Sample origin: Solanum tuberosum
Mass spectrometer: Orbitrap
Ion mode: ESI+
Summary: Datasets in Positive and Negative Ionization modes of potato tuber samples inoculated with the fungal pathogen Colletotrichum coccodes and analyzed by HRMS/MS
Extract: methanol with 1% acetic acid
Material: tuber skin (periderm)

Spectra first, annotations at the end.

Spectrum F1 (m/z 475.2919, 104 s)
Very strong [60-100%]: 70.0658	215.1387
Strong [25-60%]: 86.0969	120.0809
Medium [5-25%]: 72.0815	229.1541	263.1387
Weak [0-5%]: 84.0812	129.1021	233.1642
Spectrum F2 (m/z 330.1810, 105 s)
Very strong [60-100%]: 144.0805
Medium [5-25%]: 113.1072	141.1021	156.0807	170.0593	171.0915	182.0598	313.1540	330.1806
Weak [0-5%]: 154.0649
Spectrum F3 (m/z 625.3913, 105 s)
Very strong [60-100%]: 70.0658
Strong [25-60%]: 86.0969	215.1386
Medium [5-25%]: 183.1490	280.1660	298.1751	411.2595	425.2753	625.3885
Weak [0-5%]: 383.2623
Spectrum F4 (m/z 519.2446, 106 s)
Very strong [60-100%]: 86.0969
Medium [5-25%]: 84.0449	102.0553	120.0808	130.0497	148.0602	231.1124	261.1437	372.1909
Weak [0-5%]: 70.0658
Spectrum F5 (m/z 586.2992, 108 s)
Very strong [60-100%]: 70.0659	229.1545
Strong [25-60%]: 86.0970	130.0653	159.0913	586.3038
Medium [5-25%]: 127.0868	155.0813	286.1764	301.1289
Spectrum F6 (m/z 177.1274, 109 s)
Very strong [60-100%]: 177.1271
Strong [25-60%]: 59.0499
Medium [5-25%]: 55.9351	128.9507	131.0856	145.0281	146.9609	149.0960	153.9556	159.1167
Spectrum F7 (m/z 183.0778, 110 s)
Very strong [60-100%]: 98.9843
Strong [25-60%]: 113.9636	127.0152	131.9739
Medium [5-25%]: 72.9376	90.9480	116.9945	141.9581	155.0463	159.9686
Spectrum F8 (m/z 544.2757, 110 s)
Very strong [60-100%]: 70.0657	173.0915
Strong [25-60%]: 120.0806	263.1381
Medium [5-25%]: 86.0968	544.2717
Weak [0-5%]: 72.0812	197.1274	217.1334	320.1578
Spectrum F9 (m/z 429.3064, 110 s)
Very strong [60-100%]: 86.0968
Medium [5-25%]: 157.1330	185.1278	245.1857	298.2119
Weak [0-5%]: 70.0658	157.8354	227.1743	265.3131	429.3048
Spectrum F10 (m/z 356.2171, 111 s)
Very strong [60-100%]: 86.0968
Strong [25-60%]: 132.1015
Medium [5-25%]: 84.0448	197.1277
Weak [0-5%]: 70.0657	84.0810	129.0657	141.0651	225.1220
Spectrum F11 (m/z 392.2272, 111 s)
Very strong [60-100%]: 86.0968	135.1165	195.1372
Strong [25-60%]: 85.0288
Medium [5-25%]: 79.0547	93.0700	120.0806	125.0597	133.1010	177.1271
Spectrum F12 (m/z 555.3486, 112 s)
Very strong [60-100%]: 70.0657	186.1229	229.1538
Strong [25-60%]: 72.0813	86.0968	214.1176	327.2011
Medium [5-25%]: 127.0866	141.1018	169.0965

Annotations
F1 (475.2919): Likely formula C25H38N4O5 ([M+H]+, ion C25H39N4O5+).
Possible structures for C25H38N4O5 [M+H]+ (probability): CCC(C)C(N)C(=O)NC(Cc1ccccc1)C(=O)N1CCCC1C(=O)NC(C(=O)O)C(C)C (in silico): 14% | CCC(C)C(NC(=O)C(N)Cc1ccccc1)C(=O)N1CCCC1C(=O)NC(C(=O)O)C(C)C (in silico): 5% | not listed: 81%
Peak assignments: 70.0658 C4H8N+ | 72.0815 C4H10N+ | 86.0969 C5H12N+ | 120.0809 C8H10N+ | 215.1387 C10H19N2O3+ | 229.1541 C11H21N2O3+ | 233.1642 C14H21N2O+ | 263.1387 C14H19N2O3+
F2 (330.1810): Likely formula C18H23N3O3 ([M+H]+, ion C18H24N3O3+).
Possible structures for C18H23N3O3 [M+H]+ (probability): CC(C)CC(NC(=O)C1Cc2c([nH]c3ccccc23)CN1)C(=O)O (in silico): 10% | CCC(C)C(NC(=O)C1Cc2c([nH]c3ccccc23)CN1)C(=O)O (in silico): 3% | not listed: 87%
Peak assignments: 113.1072 C6H13N2+ | 141.1021 C7H13N2O+ (loss of C11H11NO2) | 144.0805 C10H10N+ (loss of C8H14N2O3) | 154.0649 C11H8N+ (loss of C7H16N2O3) | 156.0807 C11H10N+ (loss of C7H14N2O3) | 170.0593 C11H8NO+ (loss of C7H16N2O2) | 171.0915 C11H11N2+ (loss of C7H13NO3) | 182.0598 C12H8NO+ (loss of C6H16N2O2) | 313.1540 C18H21N2O3+ (loss of NH3) | 330.1806 C18H24N3O3+ precursor
F3 (625.3913): Likely formula C30H52N6O8 ([M+H]+, ion C30H53N6O8+). Likely class: Polypeptides.
Peak assignments: 70.0658 C4H8N+ | 86.0969 C5H12N+ | 183.1490 C10H19N2O+ | 215.1386 C10H19N2O3+ | 280.1660 C14H22N3O3+ | 383.2623 C14H35N6O6+ | 411.2595 C20H35N4O5+ | 425.2753 C21H37N4O5+ | 625.3885 C30H53N6O8+ precursor
F4 (519.2446): Likely formula C25H34N4O8 ([M+H]+, ion C25H35N4O8+). Likely class: Polypeptides.
Possible structures for C25H34N4O8 [M+H]+ (probability): CC(C)CC(NC(=O)C(Cc1ccccc1)NC(=O)C1CCC(=O)N1)C(=O)NC(CCC(=O)O)C(=O)O (in silico): 13% | not listed: 87%
Peak assignments: 84.0449 C4H6NO+ | 86.0969 C5H12N+ | 102.0553 C4H8NO2+ | 120.0808 C8H10N+ | 130.0497 C5H8NO3+ | 148.0602 C5H10NO4+ | 231.1124 C13H15N2O2+ | 261.1437 C11H21N2O5+ | 372.1909 C20H26N3O4+ (loss of C5H9NO4)
F5 (586.2992): Likely formula C28H39N7O7 ([M+H]+, ion C28H40N7O7+). Likely class: Polypeptides.
Peak assignments: 70.0659 C4H8N+ | 86.0970 C5H12N+ | 127.0868 C6H11N2O+ | 130.0653 C9H8N+ | 155.0813 C7H11N2O2+ | 159.0913 C10H11N2+ | 229.1545 C11H21N2O3+ | 286.1764 C13H24N3O4+ | 586.3038 C28H40N7O7+ precursor
F6 (177.1274): Composition C12H17O+; not identified further.
Peak assignments: 59.0499 C3H7O+ (loss of C9H10) | 131.0856 C10H11+ (loss of C2H6O) | 149.0960 C10H13O+ (loss of C2H4) | 159.1167 C12H15+ (loss of H2O) | 177.1271 C12H17O+ precursor
F7 (183.0778): Triethyl phosphate, CCOP(=O)(OCC)OCC; C6H15O4P, [M+H]+. No standard was run.
Possible structures for C6H15O4P [M+H]+ (probability): Triethyl phosphate, CCOP(=O)(OCC)OCC: 95% | not listed: 5%
Peak assignments: 98.9843 H4O4P+ (loss of C6H12) | 127.0152 C2H8O4P+ (loss of C4H8) | 155.0463 C4H12O4P+ (loss of C2H4)
F8 (544.2757): Composition C27H38N5O7+; not identified further. Another ion of the same compound would help confirm this.
Peak assignments: 70.0657 C4H8N+ | 86.0968 C5H12N+ | 120.0806 C8H10N+ | 173.0915 C7H13N2O3+ | 263.1381 C12H17N5O2+• | 544.2717 C27H38N5O7+ precursor
F9 (429.3064): Likely formula C21H40N4O5 ([M+H]+, ion C21H41N4O5+).
Peak assignments: 86.0968 C5H12N+ | 157.1330 C8H17N2O+ | 185.1278 C9H17N2O2+ | 245.1857 C12H25N2O3+ (loss of C9H16N2O2) | 298.2119 C15H28N3O3+ (loss of C6H13NO2) | 429.3048 C21H41N4O5+ precursor
F10 (356.2171): Composition C17H30N3O5+; not identified further.
Peak assignments: 84.0448 C4H6NO+ | 86.0968 C5H12N+ | 132.1015 C6H14NO2+ | 197.1277 C10H17N2O2+ (loss of C7H13NO3)
F11 (392.2272): Composition C18H34NO8+; not identified further.
Peak assignments: 79.0547 C6H7+ | 85.0288 C4H5O2+ | 93.0700 C7H9+ | 125.0597 C7H9O2+ | 133.1010 C10H13+ | 135.1165 C10H15+ | 177.1271 C12H17O+ | 195.1372 C12H19O2+ (loss of C6H15NO6)
F12 (555.3486): Likely formula C26H46N6O7 ([M+H]+, ion C26H47N6O7+).
Peak assignments: 70.0657 C4H8N+ | 72.0813 C4H10N+ | 86.0968 C5H12N+ | 127.0866 C6H11N2O+ | 141.1018 C7H13N2O+ | 169.0965 C8H13N2O2+ | 186.1229 C8H16N3O2+ | 214.1176 C7H14N6O2+•
